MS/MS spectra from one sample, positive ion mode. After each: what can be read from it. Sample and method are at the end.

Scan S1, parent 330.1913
vs (above 60% of base peak): 281.1384 [C15H21O5+ loss of CH7NO] | s (25-60%): 183.1016 [C10H15O3+ loss of C6H13NO3],263.1278 [C15H19O4+ loss of CH9NO2],221.1173 [C13H17O3+ loss of C3H11NO3] | m (5-25%): 137.0597 [C8H9O2+ loss of C8H19NO4],195.1015 [C11H15O3+ loss of C5H13NO3],165.0910 [C10H13O2+ loss of C6H15NO4],95.0492 [C6H7O+],245.1173 [C15H17O3+ loss of CH11NO3],125.0597 [C7H9O2+],167.1067 [C10H15O2+ loss of C6H13NO4],115.0390 [C5H7O3+],235.1330 [C14H19O3+ loss of C2H9NO3],99.0441 [C5H7O2+]
Call: Likely formula C16H24O6 ([M+NH4]+, ion C16H28NO6+). RT 6.8 min.

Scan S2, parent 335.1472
vs (above 60% of base peak): 335.1465 [C16H24NaO6+ precursor] | m (5-25%): 99.0441 [C5H7O2+],317.1747,109.0648 [C7H9O+],125.0961 [C8H13O+],123.0804,85.0649 [C5H9O+],107.0855 [C8H11+],275.1263 [C14H20NaO4+ loss of C2H4O2],159.1168 [C12H15+ loss of C4H9NaO6],149.0961,135.0804,95.0855 [C7H11+],119.0855 [C9H11+]
Call: Likely formula C16H24O6 ([M+Na]+, ion C16H24NaO6+). RT 6.8 min.

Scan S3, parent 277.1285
vs (above 60% of base peak): 157.0495 [C7H9O4+ loss of C5H12O3] | m (5-25%): 133.0495 [C5H9O4+ loss of C7H12O3],129.0182 [C5H5O4+ loss of C7H16O3],105.0182 [C3H5O4+ loss of C9H16O3],115.0389 [C5H7O3+ loss of C7H14O4] | w (below 5%): 139.0025,203.0911 [C9H15O5+ loss of C3H6O2],157.0149
Call: Triethyl citrate, C12H20O7, [M+H]+, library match (level 2). SMILES CCOC(=O)CC(O)(CC(=O)OCC)C(=O)OCC. Belongs to Organic acids and derivatives > Carboxylic acids and derivatives. RT 6.9 min.

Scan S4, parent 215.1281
vs (above 60% of base peak): 119.0855 [C9H11+ loss of C2H8O4],137.0961 [C9H13O+ loss of C2H6O3] | s (25-60%): 165.0910 [C10H13O2+ loss of CH6O2],201.1120 [C10H17O4+ loss of CH2] | m (5-25%): 147.0804 [C10H11O+ loss of CH8O3],95.0855 [C7H11+ loss of C4H8O4],123.0804,109.1012 [C8H13+ loss of C3H6O4],91.0542 [C7H7+ loss of C4H12O4],93.0699 [C7H9+ loss of C4H10O4],197.1171 [C11H17O3+ loss of H2O],183.1016 [C10H15O3+ loss of CH4O],101.0233 [C4H5O3+ loss of C7H14O],151.0754 [C9H11O2+ loss of C2H8O2]
Call: Likely formula C11H18O4 ([M+H]+, ion C11H19O4+). RT 6.9 min.
Possible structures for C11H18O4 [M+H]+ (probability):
- 3-cyclohexyl-4-methoxy-4-oxobutanoic acid, COC(=O)C(CC(=O)O)C1CCCCC1, p=0.08
- 2-(cyclohexylmethyl)-3-methoxy-3-oxopropanoic acid, COC(=O)C(CC1CCCCC1)C(=O)O, p=0.04
- something else, p=0.88

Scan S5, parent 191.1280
vs (above 60% of base peak): 117.0546 [C5H9O3+ loss of C4H10O] | m (5-25%): 103.0390 [C4H7O3+ loss of C5H12O],149.0962,145.1012,173.0962,131.0856 | w (below 5%): 135.0651,135.0804,105.0699,75.0444,163.1118,133.1013,95.0492,107.0856
Call: Likely formula C9H18O4 ([M+H]+, ion C9H19O4+). RT 7.0 min.

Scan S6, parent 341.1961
vs (above 60% of base peak): 223.1328 [C13H19O3+ loss of C5H10O3],241.1432 [C13H21O4+ loss of C5H8O2],205.1224 [C13H17O2+ loss of C5H12O4],97.0648 [C6H9O+] | s (25-60%): 259.1538 [C13H23O5+ loss of C5H6O],111.0805 [C7H11O+],123.0804,85.0649 [C5H9O+],127.0753 [C7H11O2+],99.0440 [C5H7O2+],109.0648 [C7H9O+],125.0961 [C8H13O+],149.0961,101.0598 [C5H9O2+]
Call: The ion is C18H29O6+. RT 7.1 min.

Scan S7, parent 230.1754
vs (above 60% of base peak): 195.1380 [C12H19O2+ loss of H2O + NH3] | s (25-60%): 177.1274 [C12H17O+ loss of 2 H2O + NH3],213.1486 [C12H21O3+ loss of NH3],119.0856 [C9H11+ loss of C3H13NO3] | m (5-25%): 135.1168 [C10H15+ loss of C2H9NO3],159.1169 [C12H15+ loss of H9NO3],149.1325 [C11H17+ loss of CH7NO3],111.0805 [C7H11O+ loss of C5H13NO2],133.1012,137.0961 [C9H13O+ loss of C3H11NO2],97.0649 [C6H9O+ loss of C6H15NO2],167.1431 [C11H19O+ loss of CH5NO2],93.0700 [C7H9+ loss of C5H15NO3],95.0492 [C6H7O+ loss of C6H17NO2]
Call: Likely formula C12H20O3 ([M+NH4]+, ion C12H24NO3+). Class: Lactones. RT 7.2 min.

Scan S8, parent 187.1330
vs (above 60% of base peak): 109.1013 [C8H13+ loss of C2H6O3] | s (25-60%): 127.1117 [C8H15O+ loss of C2H4O2] | w (below 5%): 81.0701 [C6H9+ loss of C4H10O3],155.1067 [C9H15O2+ loss of CH4O],95.0856 [C7H11+ loss of C3H8O3],127.0753 [C7H11O2+ loss of C3H8O],159.1169,123.1169,173.1172,109.0649,145.1013,141.0909,131.0856,83.0857
Call: Likely formula C10H18O3 ([M+H]+, ion C10H19O3+). RT 7.2 min.

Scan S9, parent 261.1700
vs (above 60% of base peak): 111.0441 [C6H7O2+ loss of C7H18O3],161.0809 [C7H13O4+ loss of C6H12O],143.0703 [C7H11O3+ loss of C6H14O2] | s (25-60%): 115.0754 [C6H11O2+ loss of C7H14O3],129.0546 [C6H9O3+ loss of C7H16O2],83.0857 [C6H11+ loss of C7H14O5] | m (5-25%): 147.0652 [C6H11O4+ loss of C7H14O],101.0597 [C5H9O2+ loss of C8H16O3],199.1116,211.1328 [C12H19O3+ loss of CH6O2],83.0493 [C5H7O+ loss of C8H18O4],97.0649 [C6H9O+ loss of C7H16O4],163.0753 [C10H11O2+ loss of C3H14O3],229.1434 [C12H21O4+ loss of CH4O]
Call: Likely formula C13H24O5 ([M+H]+, ion C13H25O5+). RT 7.3 min.
Possible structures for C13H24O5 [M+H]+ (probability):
- 6-O-(6-hydroxyhexyl) 1-O-methyl hexanedioate, COC(=O)CCCCC(=O)OCCCCCCO, p=0.10
- something else, p=0.90

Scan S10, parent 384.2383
vs (above 60% of base peak): 99.0441 [C5H7O2+],233.1537 [C15H21O2+ loss of C5H13NO4] | s (25-60%): 349.2020 [C20H29O5+ loss of H2O + NH3],215.1431 | m (5-25%): 331.1910 [C20H27O4+ loss of 2 H2O + NH3],175.1118 [C12H15O+],251.1642 [C15H23O3+ loss of C5H11NO3],231.1379,367.2126 [C20H31O6+ loss of NH3],249.1481 [C15H21O3+ loss of C5H13NO3],197.1325 [C15H17+ loss of C5H17NO6],123.0804,127.0753 [C7H11O2+],195.1015 [C11H15O3+ loss of C9H19NO3]
Call: Likely formula C20H30O6 ([M+NH4]+, ion C20H34NO6+). RT 7.3 min.

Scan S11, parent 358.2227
vs (above 60% of base peak): 291.1588 [C17H23O4+ loss of CH9NO2],223.1330 [C13H19O3+ loss of C5H13NO3],205.1224,241.1433 [C13H21O4+ loss of C5H11NO2] | s (25-60%): 191.1066 [C12H15O2+ loss of C6H17NO4],309.1697 [C17H25O5+ loss of CH7NO],273.1484 [C17H21O3+ loss of CH11NO3],99.0441 [C5H7O2+],109.0648 [C7H9O+],127.0754 [C7H11O2+],123.0805 | m (5-25%): 231.1379 [C15H19O2+ loss of C3H13NO4],249.1486 [C15H21O3+ loss of C3H11NO3],323.1851 [C18H27O5+ loss of H2O + NH3]
Call: Likely formula C18H28O6 ([M+NH4]+, ion C18H32NO6+). RT 7.3 min.

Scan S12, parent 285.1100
vs (above 60% of base peak): 285.1098 [C15H18NaO4+ precursor] | m (5-25%): 98.9842,160.9765,222.9689,124.9998 | w (below 5%): 121.1012,123.0804,186.9922,109.0649 [C7H9O+ loss of C8H9NaO3],107.0856 [C8H11+ loss of C7H7NaO4],99.0441 [C5H7O2+ loss of C10H11NaO2],113.0597 [C6H9O2+ loss of C9H9NaO2],95.0856 [C7H11+ loss of C8H7NaO4],93.0700 [C7H9+ loss of C8H9NaO4]
Call: The ion is C15H18NaO4+. Another ion of the same compound would help confirm this. RT 7.4 min.

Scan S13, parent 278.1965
vs (above 60% of base peak): 99.0441 [C5H7O2+ loss of C8H21NO3],143.0703 [C7H11O3+ loss of C6H17NO2] | m (5-25%): 219.1744,163.1329 [C8H19O3+ loss of C5H9NO2],89.0598 [C4H9O2+ loss of C9H19NO3],145.1222 [C8H17O2+ loss of C5H11NO3],169.0861,109.0649 [C7H9O+ loss of C6H19NO4],107.0703 [C4H11O3+ loss of C9H17NO2] | w (below 5%): 123.0803,246.1852,101.0598,261.1709,243.0789
Call: Likely formula C13H24O5 ([M+NH4]+, ion C13H28NO5+). RT 7.6 min.
Possible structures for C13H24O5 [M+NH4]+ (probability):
- 2-(2-butoxyethoxy)ethyl 4-oxopentanoate, CCCCOCCOCCOC(=O)CCC(C)=O, p=0.40
- something else, p=0.60

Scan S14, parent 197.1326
vs (above 60% of base peak): 197.1324 [C15H17+ precursor] | s (25-60%): 182.1090 [C14H14+•],169.1012 [C13H13+ loss of C2H4] | m (5-25%): 156.0934 [C12H12+•],155.0855 [C12H11+ loss of C3H6],167.0855 [C13H11+ loss of C2H6],137.0961,123.0804,105.0699 [C8H9+ loss of C7H8],119.0855 [C9H11+ loss of C6H6],157.1013 [C12H13+ loss of C3H4],95.0855 [C7H11+ loss of C8H6] | w (below 5%): 109.1012 [C8H13+ loss of C7H4],139.0753
Call: The ion is C15H17+. RT 7.6 min.

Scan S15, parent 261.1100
vs (above 60% of base peak): 261.1103 [C13H18NaO4+ precursor] | m (5-25%): 201.0910 [C13H13O2+ loss of H5NaO2],149.0600 [C9H9O2+ loss of C4H9NaO2],99.0441 [C5H7O2+ loss of C8H11NaO2],243.1379,201.1272,119.0856 [C9H11+ loss of C4H7NaO4],109.0649 [C7H9O+ loss of C6H9NaO3],145.1012 [C11H13+ loss of C2H5NaO4],125.0597 [C7H9O2+ loss of C6H9NaO2],173.0963 [C12H13O+ loss of CH5NaO3],159.0807 [C11H11O+ loss of C2H7NaO3],133.1013,93.0700 [C7H9+ loss of C6H9NaO4]
Call: The ion is C13H18NaO4+. Another ion of the same compound would help confirm this. RT 7.6 min.

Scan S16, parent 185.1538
vs (above 60% of base peak): 109.1012 [C8H13+ loss of C3H8O2] | s (25-60%): 185.1536 [C11H21O2+ precursor],149.1325 [C11H17+ loss of 2 H2O],107.0855 [C8H11+ loss of C3H10O2],93.0699 [C7H9+ loss of C4H12O2],81.0701 [C6H9+ loss of C5H12O2] | m (5-25%): 123.1168 [C9H15+ loss of C2H6O2],85.0649 [C5H9O+ loss of C6H12O],121.1012,83.0857 [C6H11+ loss of C5H10O2],95.0856 [C7H11+ loss of C4H10O2],97.1012 [C7H13+ loss of C4H8O2],79.0544 [C6H7+ loss of C5H14O2],167.1431 [C11H19O+ loss of H2O]
Call: Likely formula C11H20O2 ([M+H]+, ion C11H21O2+). RT 7.6 min.

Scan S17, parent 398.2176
vs (above 60% of base peak): 363.1801 [C20H27O6+ loss of H2O + NH3],99.0441 [C5H7O2+] | s (25-60%): 345.1698 [C20H25O5+ loss of 2 H2O + NH3],265.1434 [C15H21O4+ loss of C5H11NO3] | m (5-25%): 135.0804,109.0648 [C7H9O+],219.1018 [C13H15O3+ loss of C7H17NO4],247.1328 [C15H19O3+ loss of C5H13NO4],165.0912 [C10H13O2+],327.1597 [C20H23O4+ loss of H9NO3],183.1019 [C10H15O3+],95.0493 [C6H7O+],181.0860 [C10H13O3+],303.1595 [C18H23O4+ loss of C2H9NO3]
Call: Likely formula C20H28O7 ([M+NH4]+, ion C20H32NO7+). RT 7.6 min.

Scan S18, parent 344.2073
vs (above 60% of base peak): 165.0911 [C10H13O2+ loss of C7H17NO4],207.1016 | s (25-60%): 183.1016 [C10H15O3+ loss of C7H15NO3] | m (5-25%): 295.1534 [C16H23O5+ loss of CH7NO],137.0961 [C9H13O+],277.1434 [C16H21O4+ loss of CH9NO2],235.1329 [C14H19O3+ loss of C3H11NO3],179.1067 [C11H15O2+ loss of C6H15NO4],209.1173 [C12H17O3+ loss of C5H13NO3],123.0804,127.0753 [C7H11O2+],109.1013 [C8H13+],309.1692 [C17H25O5+ loss of H2O + NH3],109.0648 [C7H9O+]
Call: Likely formula C17H26O6 ([M+NH4]+, ion C17H30NO6+). RT 7.7 min.

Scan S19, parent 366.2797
vs (above 60% of base peak): 366.2792 [C25H36NO+ precursor] | m (5-25%): 176.1434 [C12H18N+ loss of C13H18O],348.2686 [C25H34N+ loss of H2O] | w (below 5%): 134.0964 [C9H12N+],221.1172,145.1012 [C11H13+],93.0700 [C7H9+],105.0699 [C8H9+],174.1275 [C12H16N+ loss of C13H20O],107.0855 [C8H11+],131.0856 [C10H11+],119.0856 [C9H11+],157.1013 [C12H13+],136.1122 [C9H14N+]
Call: Ion formula probably C25H36NO+. RT 7.7 min.

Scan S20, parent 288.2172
vs (above 60% of base peak): 149.1325 [C11H17+ loss of C4H13NO4],109.1012 [C8H13+ loss of C7H17NO4] | s (25-60%): 253.1798 [C15H25O3+ loss of H2O + NH3],217.1588 [C15H21O+ loss of H9NO3],235.1692 [C15H23O2+ loss of 2 H2O + NH3],189.1637 [C14H21+ loss of CH9NO4] | m (5-25%): 115.0753 [C6H11O2+ loss of C9H19NO2],225.1849 [C14H25O2+ loss of CH5NO2],271.1903 [C15H27O4+ loss of NH3],207.1743 [C14H23O+ loss of CH7NO3],165.1637 [C12H21+ loss of C3H9NO4],119.0855 [C9H11+ loss of C6H19NO4],95.0855 [C7H11+ loss of C8H19NO4],97.0648 [C6H9O+ loss of C9H21NO3]
Call: Likely formula C15H26O4 ([M+NH4]+, ion C15H30NO4+). RT 7.8 min.

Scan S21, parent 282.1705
vs (above 60% of base peak): 207.1016 [C12H15O3+ loss of C3H9NO] | s (25-60%): 99.0440 [C5H7O2+ loss of C10H17NO2],265.1434 [C15H21O4+ loss of NH3] | m (5-25%): 161.0961 [C11H13O+ loss of C4H11NO3],247.1329 [C15H19O3+ loss of H2O + NH3],189.0909 [C12H13O2+ loss of C3H11NO2] | w (below 5%): 147.0804 [C10H11O+ loss of C5H13NO3],205.1224,195.1015,229.1222,219.1380,90.0550
Call: Likely formula C15H20O4 ([M+NH4]+, ion C15H24NO4+). RT 7.9 min.

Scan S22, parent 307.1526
vs (above 60% of base peak): 307.1516 [C15H24NaO5+ precursor] | m (5-25%): 247.1311 [C13H20NaO3+ loss of C2H4O2] | w (below 5%): 289.1797,109.0648 [C7H9O+ loss of C8H15NaO4],275.1621,99.0440 [C5H7O2+],123.0803,289.1432,149.0961,95.0491 [C6H7O+],135.0803,275.1267,95.0855 [C7H11+],161.0961 [C11H13O+ loss of C4H11NaO4]
Call: Likely formula C15H24O5 ([M+Na]+, ion C15H24NaO5+). RT 7.9 min.

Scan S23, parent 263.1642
vs (above 60% of base peak): 121.1011 | s (25-60%): 201.1636 [C15H21+ loss of CH2O3],159.1168 [C12H15+ loss of C4H8O3],123.0803 | m (5-25%): 147.1167 [C11H15+ loss of C5H8O3],245.1535 [C16H21O2+ loss of H2O],263.1634 [C16H23O3+ precursor],217.1586 [C15H21O+ loss of CH2O2],185.1323 [C14H17+ loss of C2H6O3],227.1429 [C16H19O+ loss of 2 H2O],125.0596 [C7H9O2+ loss of C9H14O],199.1480 [C15H19+ loss of CH2O2 + H2O],145.1011 [C11H13+ loss of C5H10O3],175.1480 [C13H19+ loss of C3H4O3]
Call: The ion is C16H23O3+. RT 8.1 min.

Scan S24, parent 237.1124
vs (above 60% of base peak): 163.0754 [C10H11O2+ loss of C3H6O2] | m (5-25%): 135.0804,121.0648 [C8H9O+ loss of C5H8O3],237.1119 [C13H17O4+ precursor],195.1015 [C11H15O3+ loss of C2H2O],123.0804,177.0910 [C11H13O2+ loss of C2H4O2],205.0859 [C12H13O3+ loss of CH4O],177.1273,219.1380,159.1170 [C12H15+ loss of CH2O4],179.1066 [C11H15O2+ loss of C2H2O2],137.0961 [C9H13O+ loss of C4H4O3],121.1011
Call: The ion is C13H17O4+. RT 8.1 min.

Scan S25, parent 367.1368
vs (above 60% of base peak): 367.1363 [C16H24NaO8+ precursor] | s (25-60%): 281.0995 [C12H18NaO6+ loss of C4H6O2] | m (5-25%): 195.0627 [C8H12NaO4+ loss of C8H12O4] | w (below 5%): 99.0440 [C5H7O2+],109.0648 [C7H9O+],123.0804,205.1223,83.0493,85.0649,93.0699,125.0960,95.0855,149.0960,135.0803
Call: The ion is C16H24NaO8+. RT 8.1 min.

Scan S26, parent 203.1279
vs (above 60% of base peak): 83.0856 [C6H11+ loss of C4H8O4],111.0804 [C7H11O+ loss of C3H8O3],189.1120 [C9H17O4+ loss of CH2] | s (25-60%): 139.0753 [C8H11O2+ loss of C2H8O2],157.0859 [C8H13O3+ loss of C2H6O] | m (5-25%): 143.1066 [C8H15O2+ loss of C2H4O2],93.0699 [C7H9+ loss of C3H10O4] | w (below 5%): 129.0909 [C7H13O2+ loss of C3H6O2],171.1013 [C9H15O3+ loss of CH4O],121.0647 [C8H9O+ loss of C2H10O3],125.0960 [C8H13O+ loss of C2H6O3],95.0855,97.0648,79.0544
Call: Likely formula C10H18O4 ([M+H]+, ion C10H19O4+). Class: Fatty Acyls. RT 8.2 min.
Possible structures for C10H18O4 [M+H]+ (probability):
- 8-ethoxy-8-oxooctanoic acid, CCOC(=O)CCCCCCC(=O)O, p=0.18
- Dimethyl suberate, COC(=O)CCCCCCC(=O)OC, p=0.13
- Sebacic acid, O=C(O)CCCCCCCCC(=O)O, p=0.09
- COC(=O)CCCCCCCC(=O)O, p=0.08
- something else, p=0.52

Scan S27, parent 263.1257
vs (above 60% of base peak): 263.1268 [C13H20NaO4+ precursor] | m (5-25%): 123.0804,203.1064 [C13H15O2+ loss of H5NaO2],245.1537,161.0953 [C11H13O+ loss of C2H7NaO3],149.0598 [C9H9O2+ loss of C4H11NaO2],121.1012,245.1172,203.1431,189.0910 [C12H13O2+ loss of CH7NaO2],125.0210 [C4H6NaO3+ loss of C9H14O],109.0649 [C7H9O+ loss of C6H11NaO3],135.0803,119.0856 [C9H11+ loss of C4H9NaO4]
Call: Likely formula C13H20O4 ([M+Na]+, ion C13H20NaO4+). RT 8.2 min.

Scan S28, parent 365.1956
vs (above 60% of base peak): 365.1940 [C20H29O6+ precursor] | m (5-25%): 99.0441 [C5H7O2+],93.0700 [C7H9+],85.0649 [C5H9O+],165.0911 [C10H13O2+],109.0648 [C7H9O+],123.0805,135.0804,107.0856 [C8H11+],347.1851 [C20H27O5+ loss of H2O],149.0962,183.1016 [C10H15O3+ loss of C10H14O3],119.0857 [C9H11+],125.0962 [C8H13O+]
Call: The ion is C20H29O6+. RT 8.3 min.

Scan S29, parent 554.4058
vs (above 60% of base peak): 554.4053 [C31H56NO7+ precursor] | m (5-25%): 536.3943 [C31H54NO6+ loss of H2O],518.3846 [C31H52NO5+ loss of 2 H2O],156.1021 [C8H14NO2+],312.2167 [C17H30NO4+],95.0855 [C7H11+],238.1803 [C14H24NO2+],462.3582 [C28H48NO4+ loss of C3H8O3],444.3475 [C28H46NO3+ loss of C3H10O4],99.0441 [C5H7O2+],109.0648 [C7H9O+],500.3735 [C31H50NO4+ loss of 3 H2O],294.2059 [C17H28NO3+],480.3684 [C28H50NO5+ loss of C3H6O2]
Call: Likely formula C31H55NO7 ([M+H]+, ion C31H56NO7+). RT 8.5 min.

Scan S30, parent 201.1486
vs (above 60% of base peak): 123.1168 [C9H15+ loss of C2H6O3] | s (25-60%): 81.0701 [C6H9+ loss of C5H12O3],133.1011,187.1328 [C10H19O3+ loss of CH2] | m (5-25%): 83.0857 [C6H11+ loss of C5H10O3],93.0699 [C7H9+ loss of C4H12O3],151.1117 [C10H15O+ loss of CH6O2],169.1223 [C10H17O2+ loss of CH4O],111.0804 [C7H11O+ loss of C4H10O2],109.1012 [C8H13+ loss of C3H8O3],141.1273 [C9H17O+ loss of C2H4O2],105.0699 [C8H9+ loss of C3H12O3] | w (below 5%): 107.0855 [C8H11+ loss of C3H10O3],91.0543 [C7H7+ loss of C4H14O3]
Call: Likely formula C11H20O3 ([M+H]+, ion C11H21O3+). RT 8.5 min.

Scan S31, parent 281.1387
vs (above 60% of base peak): 207.1016 [C12H15O3+ loss of C3H6O2] | s (25-60%): 99.0440 [C5H7O2+ loss of C10H14O3],115.0390 [C5H7O3+ loss of C10H14O2] | m (5-25%): 189.0910 [C12H13O2+ loss of C3H8O3],203.1066 [C13H15O2+ loss of C2H6O3],161.0961 [C11H13O+ loss of C4H8O4],281.1381 [C15H21O5+ precursor],263.1281 [C15H19O4+ loss of H2O],221.1172 [C13H17O3+ loss of C2H4O2],149.0961,175.1118 [C12H15O+ loss of C3H6O4],231.1018 [C14H15O3+ loss of CH6O2],109.0648 [C7H9O+ loss of C8H12O4],267.1227 [C14H19O5+ loss of CH2]
Call: The ion is C15H21O5+. RT 8.5 min.

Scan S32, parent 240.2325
vs (above 60% of base peak): 240.2323 [C15H30NO+ precursor] | s (25-60%): 109.1012 [C8H13+ loss of C7H17NO] | m (5-25%): 133.1012,151.1119,95.0856 [C7H11+ loss of C8H19NO],81.0701 [C6H9+ loss of C9H21NO],168.1383 [C10H18NO+ loss of C5H12],107.0856 [C8H11+ loss of C7H19NO],204.1154,123.1168 [C9H15+ loss of C6H15NO],105.0699 [C8H9+ loss of C7H21NO],93.0700 [C7H9+ loss of C8H21NO] | w (below 5%): 91.0544 [C7H7+ loss of C8H23NO],121.1011
Call: The ion is C15H30NO+. RT 8.6 min.

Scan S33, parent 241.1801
vs (above 60% of base peak): 163.1118 [C11H15O+ loss of C3H10O2],227.1278,223.1693 [C14H23O2+ loss of H2O],121.1012,135.1168 [C10H15+ loss of C4H10O3] | s (25-60%): 177.1637 [C13H21+ loss of CH2O2 + H2O],95.0856 [C7H11+ loss of C7H14O3],107.0855 [C8H11+ loss of C6H14O3],163.1481 [C12H19+ loss of C2H6O3],147.1168 [C11H15+ loss of C3H10O3],145.1012 [C11H13+ loss of C3H12O3],137.0961 [C9H13O+ loss of C5H12O2],205.1587 [C14H21O+ loss of 2 H2O],223.0756
Call: The ion is C14H25O3+. RT 8.6 min.

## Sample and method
Source given for the study: environmental samples
Mass spectrometer: Q Exactive
Preparation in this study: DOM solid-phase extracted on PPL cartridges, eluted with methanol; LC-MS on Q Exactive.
Extract: PPL solid-phase extraction, methanol
Setting: water depth 2 m
Material: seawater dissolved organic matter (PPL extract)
Study: DOM - Patagonia Fjord
Tags: DOM, non-targted metabolomics, Sea water, Patagonia
